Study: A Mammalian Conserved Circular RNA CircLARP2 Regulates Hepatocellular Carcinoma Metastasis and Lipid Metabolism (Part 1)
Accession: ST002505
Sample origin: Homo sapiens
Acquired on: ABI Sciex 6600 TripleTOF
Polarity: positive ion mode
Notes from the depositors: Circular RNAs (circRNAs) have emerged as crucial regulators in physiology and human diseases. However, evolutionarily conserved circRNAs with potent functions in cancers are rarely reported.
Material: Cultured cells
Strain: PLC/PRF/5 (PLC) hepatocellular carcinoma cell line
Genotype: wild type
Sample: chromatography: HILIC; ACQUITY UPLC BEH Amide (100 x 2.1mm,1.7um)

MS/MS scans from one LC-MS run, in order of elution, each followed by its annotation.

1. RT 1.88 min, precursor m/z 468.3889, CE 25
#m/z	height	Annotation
89.0600	67
104.1072	26
133.0856	73
133.1008	26	C10H13+
134.1044	14
151.0958	2
167.9796	2
177.1118	30
184.0728	6
195.1223	7	C8H19O5+
213.8537	2
239.1483	6	C10H23O6+
283.1745	100	C12H27O7+
451.3624	2
-> Composition C24H54NO7+; not identified further. Likely class: Organooxygen compounds.

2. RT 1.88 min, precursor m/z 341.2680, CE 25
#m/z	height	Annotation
85.0288	100	C4H5O2+
85.1016	3
95.0858	3
109.1013	2
239.2366	2
341.2680	6	C20H37O4+ precursor
-> Composition C20H37O4+; not identified further.

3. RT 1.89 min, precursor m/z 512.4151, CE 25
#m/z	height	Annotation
85.1016	9	C6H13+
87.0442	3	C4H7O2+
89.0601	92	C4H9O2+
99.1171	2	C7H15+
107.0704	2	C4H11O3+
116.0528	2
117.0911	3	C6H13O2+
133.0858	100	C6H13O3+
146.9816	4
169.1953	3	C12H25+
177.1119	35	C8H17O4+
184.0732	4
195.1224	2	C8H19O5+
213.2215	2	C14H29O+
221.1371	5
225.1383	6
227.0631	17
239.1487	5	C10H23O6+
257.2474	5	C16H33O2+
283.1745	7	C12H27O7+
301.2723	3
327.2010	63	C14H31O8+
360.1494	2
420.2269	3
495.3888	14	C26H55O8+ loss of NH3
-> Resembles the [M+NH4]+ spectrum of Polidocanol (CCCCCCCCCCCCOCCOCCOCCOCCOCCOCCOCCOCCOCCO, m/z 600.4681); the precursor differs by -C4H8O2. 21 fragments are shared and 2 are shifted. Likely C26H54O8, observed as [M+NH4]+. The link is tentative.

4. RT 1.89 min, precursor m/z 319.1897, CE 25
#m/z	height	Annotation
79.0546	3
81.0703	16	C6H9+
83.0858	4
85.0654	5	C5H9O+
93.0702	3
95.0494	3
95.0859	18	C7H11+
107.0855	4
109.1013	20	C8H13+
111.0805	4
121.1012	4
123.1165	7	C9H15+
125.0961	3
133.1010	22	C10H13+
137.0960	21	C9H13O+
137.1320	4	C10H17+
147.0802	100	C10H11O+
147.1162	3
149.0962	7	C10H13O+
153.0907	5	C9H13O2+
155.1063	13	C9H15O2+
171.1015	3
185.1320	5	C14H17+
255.1738	4	C18H23O+ loss of CH2O2 + H2O
257.2667	10
273.1844	4
301.2881	9
319.1906	51	C19H27O4+ precursor
-> Composition C19H27O4+; not identified further.

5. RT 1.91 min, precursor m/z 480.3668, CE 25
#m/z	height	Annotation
83.0859	2
95.0858	2
184.0731	2
339.2887	100	C21H39O3+
-> Ion formula probably C28H50NO5+.

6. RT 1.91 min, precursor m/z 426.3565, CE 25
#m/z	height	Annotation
85.0288	47	C4H5O2+
144.1016	2	C7H14NO2+
247.2426	1	C18H31+
255.1593	1	C14H23O4+
265.2522	2	C18H33O+
269.1738	1
283.1906	1	C16H27O4+
297.2057	1
367.2841	5	C22H39O4+ loss of C3H9N
426.3567	100	C25H48NO4+ precursor
-> Lipid CAR 18:1 (C25H47NO4, [M+H]+), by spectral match. Class: acylcarnitine.

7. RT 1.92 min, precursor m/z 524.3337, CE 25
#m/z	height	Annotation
86.0968	4	C5H12N+
104.1072	37	C5H14NO+
105.1105	12
106.1123	2
184.0730	100	C5H15NO4P+
185.0765	23
186.0775	16
506.3506	11
-> C25H51NO8P+; most likely C25H50NO8P as [M+H]+. No structure assigned. Likely class: Glycerophospholipids.

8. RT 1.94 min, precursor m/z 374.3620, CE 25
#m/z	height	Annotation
90.9769	1
214.1783	1
312.3255	10	C20H42NO+ loss of C2H6O2
356.3510	1
374.3618	100	C22H48NO3+ precursor
-> Composition C22H48NO3+; not identified further.

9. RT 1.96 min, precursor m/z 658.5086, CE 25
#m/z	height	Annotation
87.0445	6	C4H7O2+
89.0600	95	C4H9O2+
104.1071	23
131.0700	4
133.0857	100	C6H13O3+
175.0964	3
177.1118	36	C8H17O4+
221.1379	6	C10H21O5+
239.1485	2
283.1740	3
371.2246	2
415.2519	3
459.2796	31	C20H43O11+
591.2308	3
658.5051	5	C33H72NO11+ precursor
-> Composition C33H72NO11+; not identified further. Likely class: Organooxygen compounds.

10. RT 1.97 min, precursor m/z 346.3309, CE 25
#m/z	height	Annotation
118.0863	1	C5H12NO2+
122.0813	3	C4H12NO3+
284.2940	1
298.3098	8	C19H40NO+ loss of CH4O2
328.3195	1
346.3307	100	C20H44NO3+ precursor
-> C20H44NO3+; most likely C20H43NO3 as [M+H]+. No structure assigned.
Candidates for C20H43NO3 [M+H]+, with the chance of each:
- N,N-bis(2-hydroxyethyl)hexadecan-1-amine oxide, CCCCCCCCCCCCCCCC[N+]([O-])(CCO)CCO (0.46)
- not listed (0.54)

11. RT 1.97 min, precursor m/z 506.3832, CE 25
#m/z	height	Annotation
102.1279	100	C6H16N+
359.1805	4
-> Ion formula probably C30H52NO5+.

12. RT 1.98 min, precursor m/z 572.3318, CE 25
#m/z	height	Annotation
86.0968	21	C5H12N+
88.1124	7	C5H14N+
104.1072	36	C5H14NO+
133.1009	4
146.9815	100	C2H5NaO4P+
184.0730	49
256.2636	4	C16H34NO+
367.2835	22	C22H39O4+
389.2645	10
463.2199	3
467.2523	17	C23H41NaO6P+
504.3437	3
513.2581	47	C24H43NaO8P+ loss of C3H9N
526.3281	4
554.3591	5
572.3298	42	C27H52NNaO8P+ precursor
-> C27H52NNaO8P+; most likely C27H52NO8P as [M+Na]+. No structure assigned. Likely class: Glycerophospholipids.
Candidates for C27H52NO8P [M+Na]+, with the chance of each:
- CCCCCCCCC=CCCCCCCCC(=O)OCC(COP(=O)([O-])OCC[N+](C)(C)C)OC=O (0.10)
- not listed (0.90)
